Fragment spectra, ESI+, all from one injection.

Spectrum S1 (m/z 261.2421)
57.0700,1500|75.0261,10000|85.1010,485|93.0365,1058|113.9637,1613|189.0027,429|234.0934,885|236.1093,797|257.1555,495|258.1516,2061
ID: Unknown. Elutes at 659 s.

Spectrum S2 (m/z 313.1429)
67.0541,147|81.0697,278|91.0541,10000 [C7H7+]|92.0572,323|95.0854,246|107.0490,2328 [C7H7O+]|113.0570,140|121.0646,431 [C8H9O+]|149.0232,4434 [C8H5O3+]|150.0267,161
ID: Benzyl butyl phthalate, CCCCOC(=O)c1ccccc1C(=O)OCc1ccccc1 or a close isomer (C19H20O4, [M+H]+). Likely class: Benzene and substituted derivatives. Elutes at 659 s.
Chance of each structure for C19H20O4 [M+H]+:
Benzyl butyl phthalate, CCCCOC(=O)c1ccccc1C(=O)OCc1ccccc1: 46%
not listed: 54%

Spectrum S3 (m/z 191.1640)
57.0700,1696 [C4H9+]|59.0493,10000 [C3H7O+]|73.0645,935 [C4H9O+]|101.0595,1431 [C5H9O2+]|108.9042,1023|110.0088,229|117.0365,762|149.0228,2156|149.9306,613|150.0267,1080
ID: Likely formula C10H22O3 ([M+H]+, ion C10H23O3+). Likely class: Organooxygen compounds. Elutes at 660 s.
Chance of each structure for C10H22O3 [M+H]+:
1-(1-butoxypropan-2-yloxy)propan-2-ol, CCCCOCC(C)OCC(C)O: 17%
3-(3-butoxypropoxy)propan-1-ol, CCCCOCCCOCCCO (in silico): 3%
not listed: 80%

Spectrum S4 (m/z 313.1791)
67.0542,223|91.0541,5015 [C7H7+]|92.0575,186|95.0855,195|107.0490,10000 [C7H7O+]|108.0522,368|121.0647,966 [C8H9O+]|147.0801,635 [C10H11O+]|149.0232,2284 [C8H5O3+]
ID: Tentative composition C20H25O3+. Elutes at 663 s.

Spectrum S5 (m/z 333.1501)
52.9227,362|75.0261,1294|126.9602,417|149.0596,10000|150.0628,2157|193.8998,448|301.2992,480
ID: Not annotated. Elutes at 666 s.

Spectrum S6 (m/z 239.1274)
59.0492,2917 [C3H7O+]|105.0333,10000 [C7H5O+]|140.0475,566|163.0750,5459 [C10H11O2+]|172.1108,570|199.0601,471
ID: Likely formula C13H18O4 ([M+H]+, ion C13H19O4+). Elutes at 667 s.
Chance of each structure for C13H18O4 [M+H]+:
2-[2-(2-methoxyethoxy)ethoxy]-1-phenylethanone, COCCOCCOCC(=O)c1ccccc1: 14%
1-(2-hydroxypropoxy)propan-2-yl benzoate, CC(O)COCC(C)OC(=O)c1ccccc1: 9%
not listed: 77%

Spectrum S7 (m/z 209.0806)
55.0181,3511 [C3H3O+]|103.0542,2289 [C8H7+]|121.0645,3821 [C8H9O+]|131.0489,3027 [C9H7O+]|145.0282,3872 [C9H5O2+]|149.0595,5645 [C9H9O2+]|153.0542,1674 [C8H9O3+]|177.0544,10000 [C10H9O3+ feruloyl acylium]|191.0700,7075 [C11H11O3+]|209.0804,5781 [precursor]
ID: Level 2: Sinapaldehyde | C11H12O4 | [M+H]+ | COc1cc(C=CC=O)cc(OC)c1O. Class: Benzenoids / Phenols. Elutes at 670 s.

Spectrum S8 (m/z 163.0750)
55.0545,714 [C4H7+]|57.0700,1873|89.0596,2566|103.0544,329|105.0334,10000 [C7H5O+]|106.0366,433|107.0853,439 [C8H11+]|131.0494,1648 [C9H7O+]|133.8317,286|163.0751,4668 [precursor]
ID: The ion is C10H11O2+. Elutes at 670 s.

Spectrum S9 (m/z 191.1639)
57.0701,1971 [C4H9+]|59.0493,10000 [C3H7O+]|73.0646,1251 [C4H9O+]|101.0596,1262 [C5H9O2+]|108.9040,923|117.0367,787|119.0491,334|149.0231,7227|149.9309,876|150.0266,3943
ID: Likely formula C10H22O3 ([M+H]+, ion C10H23O3+). Likely class: Organooxygen compounds. Elutes at 674 s.
Chance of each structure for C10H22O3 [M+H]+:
1-(1-butoxypropan-2-yloxy)propan-2-ol, CCCCOCC(C)OCC(C)O: 17%
3-(3-butoxypropoxy)propan-1-ol, CCCCOCCCOCCCO (in silico): 3%
not listed: 80%

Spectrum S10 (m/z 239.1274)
59.0491,3406 [C3H7O+]|77.0385,627 [C6H5+]|81.0698,959 [C6H9+]|95.0856,601 [C7H11+]|98.9139,570|103.0750,630 [C5H11O2+]|105.0334,9785 [C7H5O+]|109.1010,578 [C8H13+]|159.8496,558|163.0752,10000 [C10H11O2+]
ID: Likely formula C13H18O4 ([M+H]+, ion C13H19O4+). Elutes at 678 s.
Chance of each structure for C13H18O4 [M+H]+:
2-[2-(2-methoxyethoxy)ethoxy]-1-phenylethanone, COCCOCCOCC(=O)c1ccccc1: 14%
1-(2-hydroxypropoxy)propan-2-yl benzoate, CC(O)COCC(C)OC(=O)c1ccccc1: 9%
not listed: 77%

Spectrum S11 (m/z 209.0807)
55.0182,3892 [C3H3O+]|59.0494,1787|103.0540,2034 [C8H7+]|121.0647,4258 [C8H9O+]|131.0490,2876 [C9H7O+]|145.0284,5459 [C9H5O2+]|149.0598,5562 [C9H9O2+]|177.0545,10000 [C10H9O3+ feruloyl acylium]|191.0701,6987 [C11H11O3+]|209.0803,5664 [precursor]
ID: Neutral formula C11H12O4 ([M+H]+); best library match Sinapaldehyde, SMILES COc1cc(C=CC=O)cc(OC)c1O. Belongs to Phenols. Elutes at 680 s.

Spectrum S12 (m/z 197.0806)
72.9370,1399|73.0282,1277 [C3H5O2+]|95.0856,969 [C7H11+]|113.9635,8179|115.9639,5073|125.0595,2825 [C7H9O2+]|151.0388,10000 [C8H7O3+]|157.0834,3384|179.0699,4319 [C10H11O3+]|197.0800,572 [precursor]
ID: Likely formula C10H12O4 ([M+H]+, ion C10H13O4+). Likely class: Organooxygen compounds. Elutes at 684 s.
Chance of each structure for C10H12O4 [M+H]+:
beta-Hydroxypropiovanillone, COc1cc(C(=O)CCO)ccc1O: 35%
3-hydroxy-1-(3-hydroxy-4-methoxyphenyl)propan-1-one, COc1ccc(C(=O)CCO)cc1O: 4%
not listed: 61%

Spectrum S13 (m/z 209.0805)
55.0181,3843 [C3H3O+]|59.0493,2454|103.0541,2484 [C8H7+]|121.0646,3750 [C8H9O+]|131.0488,2341 [C9H7O+]|145.0282,4346 [C9H5O2+]|149.0596,5356 [C9H9O2+]|177.0543,10000 [C10H9O3+ feruloyl acylium]|191.0700,5566 [C11H11O3+]|209.0802,5508 [precursor]
ID: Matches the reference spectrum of Sinapaldehyde. Formula C11H12O4, ion [M+H]+, structure COc1cc(C=CC=O)cc(OC)c1O. Compound class: Benzenoids > Phenols. Elutes at 691 s.

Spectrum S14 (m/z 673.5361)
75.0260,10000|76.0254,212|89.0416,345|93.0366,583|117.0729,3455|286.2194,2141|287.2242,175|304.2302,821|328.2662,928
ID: No annotation. Elutes at 694 s.

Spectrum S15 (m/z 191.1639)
57.0701,1797 [C4H9+]|59.0494,10000 [C3H7O+]|73.0646,1063 [C4H9O+]|75.0259,313|101.0596,959 [C5H9O2+]|108.9041,779|117.0367,815|149.0232,1758|149.9309,446|150.0265,1088
ID: Likely formula C10H22O3 ([M+H]+, ion C10H23O3+). Likely class: Organooxygen compounds. Elutes at 695 s.
Chance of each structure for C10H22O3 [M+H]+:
1-(1-butoxypropan-2-yloxy)propan-2-ol, CCCCOCC(C)OCC(C)O: 17%
3-(3-butoxypropoxy)propan-1-ol, CCCCOCCCOCCCO (in silico): 3%
not listed: 80%

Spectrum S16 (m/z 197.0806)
72.9370,922|73.0282,1970 [C3H5O2+]|95.0852,960 [C7H11+]|113.9634,7852|115.9640,4883|125.0599,4355 [C7H9O2+]|151.0389,10000 [C8H7O3+]|157.0830,5684|179.0702,3945 [C10H11O3+]|197.0804,2050 [precursor]
ID: Likely formula C10H12O4 ([M+H]+, ion C10H13O4+). Likely class: Organooxygen compounds. Elutes at 695 s.
Chance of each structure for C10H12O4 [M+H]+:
beta-Hydroxypropiovanillone, COc1cc(C(=O)CCO)ccc1O: 35%
3-hydroxy-1-(3-hydroxy-4-methoxyphenyl)propan-1-one, COc1ccc(C(=O)CCO)cc1O: 4%
not listed: 61%

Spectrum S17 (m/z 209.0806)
55.0179,4299 [C3H3O+]|59.0492,4062|103.0540,2935 [C8H7+]|121.0646,4429 [C8H9O+]|131.0490,2487 [C9H7O+]|145.0282,4602 [C9H5O2+]|149.0600,6265 [C9H9O2+]|177.0544,10000 [C10H9O3+]|191.0703,5674 [C11H11O3+]|209.0804,7485 [precursor]
ID: Level 3: C11H12O4 | [M+H]+ | Sinapaldehyde or isomer | COc1cc(C=CC=O)cc(OC)c1O. Belongs to Benzenoids / Phenols. Elutes at 702 s.

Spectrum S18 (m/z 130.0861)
75.0261,1721|77.9987,811|84.0807,10000 [C5H10N+]|85.0842,641|87.0039,677|89.0597,1875 [C4H9O2+]|112.9667,902|113.9637,7505|127.9789,752|130.0862,5244 [precursor]
ID: Likely formula C6H11NO2 ([M+H]+, ion C6H12NO2+). Elutes at 703 s.
Chance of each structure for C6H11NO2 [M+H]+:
Pipecolic acid, O=C(O)C1CCCCN1: 11%
cycloleucine, NC1(C(=O)O)CCCC1: 4%
not listed: 85%

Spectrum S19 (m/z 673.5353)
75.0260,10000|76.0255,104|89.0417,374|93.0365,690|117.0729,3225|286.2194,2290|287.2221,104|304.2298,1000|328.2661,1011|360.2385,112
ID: Not annotated. Elutes at 704 s.

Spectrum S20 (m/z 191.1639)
57.0700,1704 [C4H9+]|59.0493,10000 [C3H7O+]|73.0646,617 [C4H9O+]|75.0260,416|101.0595,1355 [C5H9O2+]|108.9042,1136|117.0367,1471|149.0236,1927|149.9307,607|150.0269,497
ID: Likely formula C10H22O3 ([M+H]+, ion C10H23O3+). Likely class: Organooxygen compounds. Elutes at 705 s.
Chance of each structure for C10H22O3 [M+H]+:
1-(1-butoxypropan-2-yloxy)propan-2-ol, CCCCOCC(C)OCC(C)O: 17%
3-(3-butoxypropoxy)propan-1-ol, CCCCOCCCOCCCO (in silico): 3%
not listed: 80%

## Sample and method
Listed for the study as a whole: Aspergillaceae sp., Meruliaceae sp.
MS platform: Q Exactive Plus
Preparation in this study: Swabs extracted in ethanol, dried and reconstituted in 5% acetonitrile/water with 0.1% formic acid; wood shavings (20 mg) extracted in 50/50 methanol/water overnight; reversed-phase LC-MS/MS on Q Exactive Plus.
Material: unwetted wood shavings
Extract: 50/50 methanol/water
Study: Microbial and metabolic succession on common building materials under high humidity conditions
Tags: metabolomics, built environment, wood
Repository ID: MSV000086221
